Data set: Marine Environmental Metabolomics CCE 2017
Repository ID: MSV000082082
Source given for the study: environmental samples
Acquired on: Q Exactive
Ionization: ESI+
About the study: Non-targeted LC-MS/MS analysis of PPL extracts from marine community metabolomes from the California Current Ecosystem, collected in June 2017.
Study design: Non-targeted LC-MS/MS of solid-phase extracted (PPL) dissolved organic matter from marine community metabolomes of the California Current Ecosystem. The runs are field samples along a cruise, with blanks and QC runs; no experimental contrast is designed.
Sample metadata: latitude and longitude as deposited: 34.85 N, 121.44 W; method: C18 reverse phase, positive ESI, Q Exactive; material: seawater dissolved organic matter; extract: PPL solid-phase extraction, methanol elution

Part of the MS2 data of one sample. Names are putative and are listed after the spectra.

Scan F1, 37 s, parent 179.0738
strong (>30%): 117.0548 [C5H9O3+ loss of C2H6S]
medium (5-30%): 75.0444 [C3H7O2+] 99.0442 [C5H7O2+ loss of C2H8OS] 179.0736 [precursor]
weak (<5%): 89.0235 [C3H5O3+ loss of C4H10S]
Scan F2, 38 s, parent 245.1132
strong (>30%): 245.1132 [precursor]
medium (5-30%): 186.1000 230.0899 [C9H14N2O5+•]
weak (<5%): 137.0710 [C7H9N2O+] 150.0788 151.0866 [C8H11N2O+ loss of C2H6O4] 163.0869 [C9H11N2O+ loss of CH6O4] 170.0813 [C8H12NO3+ loss of C2H5NO2] 184.0844 197.0923 [C9H13N2O3+ loss of CH4O2] 199.1078 [C9H15N2O3+ loss of CH2O2] 209.0923 [C10H13N2O3+ loss of 2 H2O] 227.1026 [C10H15N2O4+ loss of H2O]
Scan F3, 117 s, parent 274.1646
strong (>30%): 85.0286 [C4H5O2+] 274.1657 [precursor]
medium (5-30%): 86.0966 [C5H12N+] 113.0597 [C6H9O2+] 131.0703 [C6H11O3+] 157.1339 164.0706 210.0772 215.0922 [C10H15O5+ loss of C3H9N] 242.1031
weak (<5%): 93.0702 [C7H9+] 110.0604 [C6H8NO+] 112.0757 [C6H10NO+] 121.0642 [C8H9O+] 136.0760 [C8H10NO+] 144.1022 [C7H14NO2+] 150.0553 [C8H8NO2+] 182.0827 185.1288 190.9051 196.0962 [C10H14NO3+ loss of C3H10O2] 214.1261 229.0977 230.1541 232.1375 246.0770 256.0809
Scan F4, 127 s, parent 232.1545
strong (>30%): 85.0286 [C4H5O2+] 232.1547 [precursor]
medium (5-30%): 173.0812 [C8H13O4+ loss of C3H9N]
weak (<5%): 138.0550
Scan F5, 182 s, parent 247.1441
strong (>30%): 146.0602 [C9H8NO+] 188.0708 [C11H10NO2+ loss of C3H9N]
medium (5-30%): 144.0810 [C10H10N+] 247.1449 [precursor]
weak (<5%): 118.0652 [C8H8N+ from *c1c[nH]c2ccccc12]
Scan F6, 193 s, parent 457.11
strong (>30%): 243.0874 359.1356 [C17H19N4O5+ loss of H3PO4] 439.1011 [C17H20N4O8P+ loss of H2O] 457.1108 [precursor]
medium (5-30%): 81.0337 [C5H5O+] 98.9844 [H4O4P+] 99.0442 [C5H7O2+] 117.0547 [C5H9O3+] 172.0879 216.0781 [C9H15NO3P+] 341.1254 [C15H22N2O5P+] 375.1085 377.1486 396.0946 [C16H19N3O7P+ loss of CH3NO2] 414.1050 [C16H21N3O8P+ loss of HNCO] 421.0866 447.3456
weak (<5%): 86.0966 184.0736 316.1278 323.1139 329.1016 393.1173 397.0797
Scan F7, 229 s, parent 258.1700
strong (>30%): 85.0286 [C4H5O2+]
medium (5-30%): 159.0807 [C11H11O+ loss of C2H13NO3] 177.0911 [C11H13O2+ loss of C2H11NO2] 199.0966 [C10H15O4+ loss of C3H9N] 205.0861 223.0971 258.1707 [precursor]
weak (<5%): 97.0649 187.0755 241.1082
Scan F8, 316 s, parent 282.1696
strong (>30%): 236.1280 236.1643 [C14H22NO2+ loss of CH2O2] 282.1694 [precursor]
medium (5-30%): 81.0701 [C6H9+] 88.0393 [C3H6NO2+] 93.0700 [C7H9+] 107.0856 [C8H11+] 109.1012 [C8H13+] 119.0858 [C9H11+] 124.0757 135.0806 [C9H11O+] 147.1169 [C11H15+] 153.0913 [C9H13O2+] 177.1276 [C12H17O+] 180.1020 [C10H14NO2+] 190.1221 196.0972 [C10H14NO3+ loss of C5H10O] 200.0917 [C9H14NO4+ loss of C6H10] 218.1181 226.1075 [C11H16NO4+ loss of C4H8] 264.1248 264.1595 [C15H22NO3+ loss of H2O]
weak (<5%): 95.0857 [C7H11+] 105.0699 [C8H9+] 121.0647 [C8H9O+] 135.1168 [C10H15+] 138.0548 [C7H8NO2+] 150.0912 [C9H12NO+] 152.0705 [C8H10NO2+] 166.0863 [C9H12NO2+] 173.0959 190.1587 [C13H20N+ loss of C2H4O4] 208.0968 214.1070 [C10H16NO4+ loss of C5H8] 222.1141 250.1071
Scan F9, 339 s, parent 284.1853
strong (>30%): 81.0701 [C6H9+] 148.0605 [C5H10NO4+]
medium (5-30%): 84.0445 [C4H6NO+] 95.0856 [C7H11+] 102.0550 [C4H8NO2+] 130.0500 [C5H8NO3+] 137.1326 [C10H17+ from *CC=C(C)CCC=C(C)C]
weak (<5%): 79.0544 [C6H7+]
Scan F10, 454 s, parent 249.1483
strong (>30%): 95.0492 [C6H7O+] 119.0856 [C9H11+] 147.0806 [C10H11O+] 189.1275 [C13H17O+ loss of C2H4O2] 231.1382 [C15H19O2+ loss of H2O] 249.1487 [precursor]
medium (5-30%): 83.0494 [C5H7O+] 93.0699 [C7H9+] 105.0700 [C8H9+] 107.0855 [C8H11+] 109.0648 [C7H9O+] 109.1013 121.0649 [C8H9O+] 121.1012 133.1010 135.0804 [C9H11O+] 137.0961 145.1012 147.1169 [C11H15+] 149.0964 157.1012 [C12H13+ loss of C3H8O3] 159.1170 [C12H15+ loss of C3H6O3] 161.0963 [C11H13O+ loss of C4H8O2] 161.1328 [C12H17+ loss of C3H4O3] 165.0550 165.0910 171.1167 [C13H15+ loss of C2H6O3] 175.0756 [C11H11O2+ loss of C4H10O] 175.1122 [C12H15O+ loss of C3H6O2] 185.1331 [C14H17+ loss of CH2O2 + H2O] 189.0914 [C12H13O2+ loss of C3H8O] 203.1073 203.1431 [C14H19O+ loss of CH2O2] 207.1374 213.1274 [C15H17O+ loss of 2 H2O] 221.1179
Scan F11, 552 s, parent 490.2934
strong (>30%): 104.1072 [C5H14NO+] 184.0737 [C5H15NO4P+]
medium (5-30%): 86.0967 [C5H12N+] 125.0000 [C2H6O4P+] 472.2830 [C24H43NO6P+ loss of H2O] 490.2989 [precursor]
Scan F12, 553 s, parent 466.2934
strong (>30%): 104.1071 [C5H14NO+] 184.0737 [C5H15NO4P+]
medium (5-30%): 86.0966 [C5H12N+] 125.0002 [C2H6O4P+] 448.2844 [C22H43NO6P+ loss of H2O] 466.2940 [precursor]
weak (<5%): 283.2256
Scan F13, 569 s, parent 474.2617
strong (>30%): 93.0701 [C7H9+] 333.2429 [C21H33O3+]
medium (5-30%): 79.0545 [C6H7+] 81.0701 [C6H9+] 83.0857 [C6H11+] 91.0544 [C7H7+] 95.0494 [C6H7O+] 95.0858 [C7H11+] 105.0701 [C8H9+] 107.0858 [C8H11+] 109.0651 [C7H9O+] 109.1014 [C8H13+] 111.0805 [C7H11O+] 117.0703 [C9H9+] 119.0858 [C9H11+] 121.1016 [C9H13+] 123.0804 [C8H11O+] 131.0858 [C10H11+] 133.1013 145.1014 159.1178 [C12H15+] 161.1323 [C12H17+] 171.1164 [C13H15+] 173.0211 [C3H10O6P+] 184.0736 [C5H15NO4P+] 302.2480 [C20H32NO+] 451.0519 456.2453 474.2596 [precursor]
weak (<5%): 135.1173 [C10H15+] 147.1173 [C11H15+] 173.1332 [C13H17+] 185.1326 [C14H17+] 259.2057 [C18H27O+] 408.2537 447.3455
Scan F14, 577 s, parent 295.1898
strong (>30%): 85.0286 [C4H5O2+] 101.0235 [C4H5O3+] 175.1120 [C12H15O+] 193.1225 [C12H17O2+] 221.1176 [C13H17O3+ loss of C4H10O]
medium (5-30%): 83.0857 119.0858 121.1013 [C9H13+] 133.1013 137.0600 139.1119 [C9H15O+] 161.0963 165.0549 [C9H9O3+] 179.1069 [C11H15O2+] 195.1744 203.1068 239.1280 [C13H19O4+ loss of C4H8] 295.1914 [precursor]
weak (<5%): 83.0495 95.0857 137.0962 147.1170 249.1854 277.1803
Scan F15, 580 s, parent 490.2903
strong (>30%): 104.1071 [C5H14NO+] 431.2176 [C19H37NaO7P+ loss of C3H9N]
medium (5-30%): 86.0966 [C5H12N+] 146.9819 [C2H5NaO4P+] 285.2423 [C17H33O3+] 490.2910 [precursor]
weak (<5%): 162.0762
Scan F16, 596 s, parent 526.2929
strong (>30%): 102.0550 [C4H8NO2+] 385.2741 [C25H37O3+] 490.2492 [C27H39O6P+•]
medium (5-30%): 79.0544 [C6H7+] 81.0701 [C6H9+] 86.0966 [C5H12N+] 91.0543 [C7H7+] 93.0699 [C7H9+] 95.0856 [C7H11+] 105.0700 [C8H9+] 107.0857 [C8H11+] 109.1012 [C8H13+] 117.0701 [C9H9+] 119.0856 [C9H11+] 120.0656 [C4H10NO3+] 121.1014 [C9H13+] 131.0855 [C10H11+] 133.1011 145.1008 147.1167 [C11H15+] 157.1012 [C12H13+] 159.1171 [C12H15+] 184.0736 [C5H15NO4P+] 354.2780 526.2864
weak (<5%): 129.0698 [C10H9+] 135.0805
Scan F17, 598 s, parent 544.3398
strong (>30%): 104.1071 [C5H14NO+] 184.0735 [C5H15NO4P+]
medium (5-30%): 86.0966 [C5H12N+] 124.9999 [C2H6O4P+] 401.2667 [C18H42O7P+]
weak (<5%): 526.3301 [C28H49NO6P+ loss of H2O]
Scan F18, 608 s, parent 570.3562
strong (>30%): 104.1071 [C5H14NO+] 184.0736 [C5H15NO4P+]
medium (5-30%): 86.0966 [C5H12N+] 125.0000 [C2H6O4P+] 552.3452 [C30H51NO6P+ loss of H2O] 570.3603 [precursor]

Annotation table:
F1 (179.0738): [M+H]+ of C7H14O3S; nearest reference C(C(=O)[O-])C(O)CC[S+](C)C, or a close isomer.
F2 (245.1132): Level 2: palythine | C10H16N2O5 | [M+H]+ | O(C)C1C(=N)CC(O)(CO)CC1=NCC(=O)O
F3 (274.1646): Lipid: CAR 6:1;O (C13H23NO5, [M+H]+).
F4 (232.1545): [M+H]+ of CAR 4:0, C11H21NO4 (rule-based lipid annotation).
F5 (247.1441): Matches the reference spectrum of Hypaphorine. Formula C14H18N2O2, ion [M+H]+, structure C[N+](C)(C)C(Cc1c[nH]c2ccccc12)C(=O)[O-].
F6 (457.1100): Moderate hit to flavin mononucleotide, Cc1cc2nc3c(=O)[nH]c(=O)nc-3n(CC(O)C(O)C(O)COP(=O)(O)O)c2cc1C; C17H21N4O9P as [M+H]+. The formula is firmer than the structure.
F7 (258.1700): Level 3: CAR 6:1 | C13H23NO4 | [M+H]+.
F8 (282.1696): [M+H]+ of C15H23NO4. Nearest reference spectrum Dainic Acid A, C(CC=C(C)C)=C(C)C1CNC(C(=O)O)C1CC(=O)O; the fit is partial, so an isomer is as likely.
F9 (284.1853): C15H26NO4, seen as [M]+. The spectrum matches N-geranyl-L-glutamic acid, CC(C)=CCCC(C)=CC[NH2+]C(CCC(=O)O)C(=O)O (MSI level 2). Stereochemistry is not determined.
F10 (249.1483): C15H20O3, [M+H]+: Rupestonic acid or an isomer (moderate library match). C=C(C(=O)O)C1CCC(C)C2CC(=O)C(C)=C2C1 Ambiguous: Terrecyclic Acid (C=C1C(=O)CC2C3CCC(C(=O)O)C12CC3(C)C) fits too.
F11 (490.2934): LPC 16:3, C24H44NO7P, [M+H]+; lysophosphatidylcholine by its class-specific fragments.
F12 (466.2934): Level 3: LPC 14:1 | C22H44NO7P | [M+H]+.
F13 (474.2617): Formula only (level 4): ion C23H41NO7P+; adduct uncertain.
F14 (295.1898): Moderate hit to 6-Gingerol, C(C(=O)CCc1ccc(O)c(OC)c1)C(O)CCCCC; C17H26O4 as [M+H]+. The formula is firmer than the structure.
F15 (490.2903): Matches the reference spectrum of LPC 14:0: C22H46NO7P, ion [M+Na]+.
F16 (526.2929): The ion is best explained as C27H45NO7P+.
F17 (544.3398): Fragments are those of a lysophosphatidylcholine. Mass fits LPC 20:4, C28H50NO7P, as [M+H]+.
F18 (570.3562): Lipid: LPC 22:5 (C30H52NO7P, [M+H]+).
